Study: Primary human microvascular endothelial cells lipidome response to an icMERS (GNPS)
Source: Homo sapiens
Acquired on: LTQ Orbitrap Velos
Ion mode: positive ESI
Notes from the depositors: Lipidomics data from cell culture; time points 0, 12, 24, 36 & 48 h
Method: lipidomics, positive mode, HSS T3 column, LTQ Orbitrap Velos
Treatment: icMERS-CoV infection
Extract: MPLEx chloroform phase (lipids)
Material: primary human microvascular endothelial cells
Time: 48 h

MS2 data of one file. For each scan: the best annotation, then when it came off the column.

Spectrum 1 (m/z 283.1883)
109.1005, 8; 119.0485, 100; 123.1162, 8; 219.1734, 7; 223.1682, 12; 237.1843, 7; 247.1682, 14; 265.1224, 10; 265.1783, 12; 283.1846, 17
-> Ion C16H27O4+, likely [M+H]+ of C16H26O4; structure open. RT = 6.0 min.
Peak assignments: 109.1005 C8H13+; 119.0485 C8H7O+; 123.1162 C9H15+; 219.1734 C15H23O+ (CH2O2 + H2O lost); 223.1682 C14H23O2+ (C2H4O2 lost); 237.1843 C15H25O2+ (CH2O2 lost); 247.1682 C16H23O2+ (2 H2O lost); 265.1783 C16H25O3+ (H2O lost)

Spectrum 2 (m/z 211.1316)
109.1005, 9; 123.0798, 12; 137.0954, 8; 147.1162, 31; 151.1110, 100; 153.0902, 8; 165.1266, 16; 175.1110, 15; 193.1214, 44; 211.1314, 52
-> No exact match. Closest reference: Methyl jasmonate, CCC=CCC1C(=O)CCC1CC(=O)OC ([M+H]+ 225.1485), shifted by -14.0157 (-CH2). That gives C12H18O3 ([M+H]+). The formula is firmer than the structure. RT = 4.7 min.
Peak assignments: 109.1005 C8H13+; 123.0798 C8H11O+ (C4H8O2 lost); 137.0954 C9H13O+ (C3H6O2 lost); 147.1162 C11H15+ (CH2O2 + H2O lost); 151.1110 C10H15O+ (C2H4O2 lost); 165.1266 C11H17O+ (CH2O2 lost); 175.1110 C12H15O+ (2 H2O lost); 193.1214 C12H17O2+ (H2O lost); 211.1314 C12H19O3+ precursor

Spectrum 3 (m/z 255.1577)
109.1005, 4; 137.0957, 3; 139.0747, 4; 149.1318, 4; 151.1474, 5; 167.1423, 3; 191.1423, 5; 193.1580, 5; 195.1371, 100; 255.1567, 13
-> Ion formula C14H23O4+; adduct and structure open. RT = 4.9 min.
Peak assignments: 139.0747 C8H11O2+; 151.1474 C11H19+; 191.1423 C13H19O+ (CH2O2 + H2O lost); 193.1580 C13H21O+ (CH2O3 lost); 195.1371 C12H19O2+ (C2H4O2 lost); 255.1567 C14H23O4+ precursor

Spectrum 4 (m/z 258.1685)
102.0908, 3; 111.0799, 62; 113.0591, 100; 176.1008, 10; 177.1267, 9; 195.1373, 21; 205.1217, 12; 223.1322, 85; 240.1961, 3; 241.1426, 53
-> Ion formula C13H24NO4+; adduct and structure open. Likely class: Lactones. RT = 5.8 min.
Peak assignments: 111.0799 C7H11O+; 113.0591 C6H9O2+; 177.1267 C12H17O+ (CH7NO3 lost); 195.1373 C12H19O2+ (CH5NO2 lost); 205.1217 C13H17O2+ (2 H2O + NH3 lost); 223.1322 C13H19O3+ (H2O + NH3 lost); 241.1426 C13H21O4+ (NH3 lost)

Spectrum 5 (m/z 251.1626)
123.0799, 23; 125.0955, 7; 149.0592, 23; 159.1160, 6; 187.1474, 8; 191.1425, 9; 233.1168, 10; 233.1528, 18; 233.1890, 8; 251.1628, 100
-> Ion formula C15H23O3+; adduct and structure open. RT = 6.6 min.
Peak assignments: 123.0799 C8H11O+; 125.0955 C8H13O+; 149.0592 C9H9O2+; 159.1160 C12H15+ (C3H8O3 lost); 187.1474 C14H19+ (CH2O2 + H2O lost); 191.1425 C13H19O+ (C2H4O2 lost); 233.1528 C15H21O2+ (H2O lost); 251.1628 C15H23O3+ precursor

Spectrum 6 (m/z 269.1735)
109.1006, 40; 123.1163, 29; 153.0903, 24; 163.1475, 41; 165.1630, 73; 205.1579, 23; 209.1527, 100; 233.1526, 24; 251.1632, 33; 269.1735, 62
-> Ion formula C15H25O4+; adduct and structure open. RT = 2.7 min.
Peak assignments: 109.1006 C8H13+; 123.1163 C9H15+; 153.0903 C9H13O2+; 163.1475 C12H19+; 165.1630 C12H21+; 205.1579 C14H21O+ (CH2O2 + H2O lost); 209.1527 C13H21O2+ (C2H4O2 lost); 233.1526 C15H21O2+ (2 H2O lost); 251.1632 C15H23O3+ (H2O lost); 269.1735 C15H25O4+ precursor

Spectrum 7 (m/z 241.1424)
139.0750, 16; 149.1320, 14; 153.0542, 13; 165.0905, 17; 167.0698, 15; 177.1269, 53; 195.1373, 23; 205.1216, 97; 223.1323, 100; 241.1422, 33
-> Ion C13H21O4+, likely [M+H]+ of C13H20O4; structure open. RT = 2.8 min.
Peak assignments: 139.0750 C8H11O2+; 149.1320 C11H17+ (C2H4O4 lost); 153.0542 C8H9O3+ (C5H12O lost); 165.0905 C10H13O2+ (C3H8O2 lost); 167.0698 C9H11O3+ (C4H10O lost); 177.1269 C12H17O+ (CH2O2 + H2O lost); 195.1373 C12H19O2+ (CH2O2 lost); 205.1216 C13H17O2+ (2 H2O lost); 223.1323 C13H19O3+ (H2O lost); 241.1422 C13H21O4+ precursor

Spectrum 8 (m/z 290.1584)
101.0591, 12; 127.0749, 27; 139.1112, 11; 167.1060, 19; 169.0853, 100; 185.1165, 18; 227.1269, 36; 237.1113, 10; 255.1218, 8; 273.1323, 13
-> Ion formula C13H24NO6+; adduct and structure open. RT = 3.2 min.
Peak assignments: 101.0591 C5H9O2+; 127.0749 C7H11O2+; 139.1112 C9H15O+; 167.1060 C10H15O2+; 169.0853 C9H13O3+; 185.1165 C10H17O3+; 227.1269 C12H19O4+ (CH5NO2 lost); 237.1113 C13H17O4+ (2 H2O + NH3 lost); 255.1218 C13H19O5+ (H2O + NH3 lost); 273.1323 C13H21O6+ (NH3 lost)

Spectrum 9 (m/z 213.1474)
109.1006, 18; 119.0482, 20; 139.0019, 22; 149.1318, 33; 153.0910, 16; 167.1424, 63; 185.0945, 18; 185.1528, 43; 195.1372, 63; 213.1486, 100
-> Ion formula C12H21O3+; adduct and structure open. RT = 5.6 min.
Peak assignments: 109.1006 C8H13+; 149.1318 C11H17+ (CH2O2 + H2O lost); 153.0910 C9H13O2+ (C3H8O lost); 167.1424 C11H19O+ (CH2O2 lost); 185.1528 C11H21O2+ (CO lost); 195.1372 C12H19O2+ (H2O lost); 213.1486 C12H21O3+ precursor

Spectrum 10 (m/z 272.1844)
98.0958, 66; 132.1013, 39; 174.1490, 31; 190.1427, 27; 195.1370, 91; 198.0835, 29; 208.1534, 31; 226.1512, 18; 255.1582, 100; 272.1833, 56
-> Ion formula C14H26NO4+; adduct and structure open. RT = 2.7 min.
Peak assignments: 174.1490 C9H20NO2+ (C5H6O2 lost); 190.1427 C9H20NO3+ (C5H6O lost); 195.1370 C12H19O2+ (C2H7NO2 lost); 208.1534 C9H22NO4+ (C5H4 lost); 255.1582 C14H23O4+ (NH3 lost); 272.1833 C14H26NO4+ precursor

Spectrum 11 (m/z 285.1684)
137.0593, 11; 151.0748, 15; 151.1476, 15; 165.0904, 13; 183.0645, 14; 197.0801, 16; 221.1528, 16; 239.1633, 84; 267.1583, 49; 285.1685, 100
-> Ion C15H25O5+, likely [M+H]+ of C15H24O5; structure open. RT = 2.8 min.
Peak assignments: 137.0593 C8H9O2+; 151.0748 C9H11O2+; 151.1476 C11H19+; 165.0904 C10H13O2+; 183.0645 C9H11O4+; 197.0801 C10H13O4+ (C5H12O lost); 221.1528 C14H21O2+ (CH2O2 + H2O lost); 239.1633 C14H23O3+ (CH2O2 lost); 267.1583 C15H23O4+ (H2O lost); 285.1685 C15H25O5+ precursor

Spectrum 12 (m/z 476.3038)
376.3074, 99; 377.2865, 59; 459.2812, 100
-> The ion is best explained as C27H40F2N3O2+. RT = 4.4 min.
Peak assignments: 376.3074 C23H40N2O2+•; 377.2865 C24H37F2N+•; 459.2812 C27H37F2N2O2+ (NH3 lost)

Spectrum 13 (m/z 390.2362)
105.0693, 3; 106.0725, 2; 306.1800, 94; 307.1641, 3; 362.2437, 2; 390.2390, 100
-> Ion C21H32N3O4+, likely [M+H]+ of C21H31N3O4; structure open. RT = 7.0 min.
Peak assignments: 306.1800 C16H24N3O3+ (C5H8O lost); 390.2390 C21H32N3O4+ precursor

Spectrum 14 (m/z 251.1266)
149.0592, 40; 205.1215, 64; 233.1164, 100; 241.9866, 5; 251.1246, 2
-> Ion C14H19O4+, likely [M+H]+ of C14H18O4; structure open. Likely class: Organooxygen compounds. RT = 2.7 min.
Possible structures for C14H18O4 [M+H]+ (probability): 5-(4-ethoxyphenyl)-3-methyl-5-oxopentanoic acid, CCOc1ccc(C(=O)CC(C)CC(=O)O)cc1 (0.22); 6-(4-ethoxyphenyl)-6-oxohexanoic acid, CCOc1ccc(C(=O)CCCCC(=O)O)cc1 (0.17); not listed (0.61)
Peak assignments: 149.0592 C9H9O2+; 205.1215 C13H17O2+ (CH2O2 lost); 233.1164 C14H17O3+ (H2O lost); 251.1246 C14H19O4+ precursor

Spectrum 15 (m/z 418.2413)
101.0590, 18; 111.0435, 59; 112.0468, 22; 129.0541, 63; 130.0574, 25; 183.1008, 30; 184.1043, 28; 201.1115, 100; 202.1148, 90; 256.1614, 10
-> Ion formula C20H36NO8+; adduct and structure open. RT = 7.1 min.
Peak assignments: 101.0590 C5H9O2+; 111.0435 C6H7O2+; 129.0541 C6H9O3+; 183.1008 C10H15O3+; 201.1115 C10H17O4+

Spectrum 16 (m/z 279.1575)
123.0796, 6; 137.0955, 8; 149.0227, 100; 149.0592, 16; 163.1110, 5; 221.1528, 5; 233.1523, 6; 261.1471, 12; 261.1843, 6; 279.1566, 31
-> Ion formula C16H23O4+; adduct and structure open. Likely class: Benzene and substituted derivatives. RT = 5.8 min.
Peak assignments: 123.0796 C8H11O+; 137.0955 C9H13O+; 149.0227 C8H5O3+; 149.0592 C9H9O2+; 163.1110 C11H15O+; 221.1528 C14H21O2+ (C2H2O2 lost); 233.1523 C15H21O2+ (CH2O2 lost); 261.1471 C16H21O3+ (H2O lost); 279.1566 C16H23O4+ precursor

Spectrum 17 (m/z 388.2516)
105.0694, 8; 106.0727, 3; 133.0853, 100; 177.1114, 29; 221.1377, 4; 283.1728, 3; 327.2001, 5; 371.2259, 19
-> [M+NH4]+ of C16H34O9: Octaethylene glycol, OCCOCCOCCOCCOCCOCCOCCOCCO. Likely class: Organooxygen compounds. RT = 3.3 min.
Possible structures for C16H34O9 [M+NH4]+ (probability): Octaethylene glycol, OCCOCCOCCOCCOCCOCCOCCOCCO (0.91); not listed (0.09)
Peak assignments: 105.0694 C8H9+; 133.0853 C6H13O3+ from *CCOCCOCCO; 177.1114 C8H17O4+ from *CCOCCOCCOCCO; 327.2001 C14H31O8+ from *OCCOCCOCCOCCOCCOCCOCCO; 371.2259 C16H35O9+ (NH3 lost)

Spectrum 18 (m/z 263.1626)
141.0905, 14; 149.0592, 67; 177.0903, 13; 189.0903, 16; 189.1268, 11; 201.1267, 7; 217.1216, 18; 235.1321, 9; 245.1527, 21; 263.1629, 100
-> Ion C16H23O3+, likely [M+H]+ of C16H22O3; structure open. RT = 7.2 min.
Peak assignments: 141.0905 C8H13O2+; 149.0592 C9H9O2+; 177.0903 C11H13O2+ (C5H10O lost); 189.0903 C12H13O2+ (C4H10O lost); 189.1268 C13H17O+ (C3H6O2 lost); 201.1267 C14H17O+ (C2H6O2 lost); 217.1216 C14H17O2+ (C2H6O lost); 235.1321 C14H19O3+ (C2H4 lost); 245.1527 C16H21O2+ (H2O lost); 263.1629 C16H23O3+ precursor
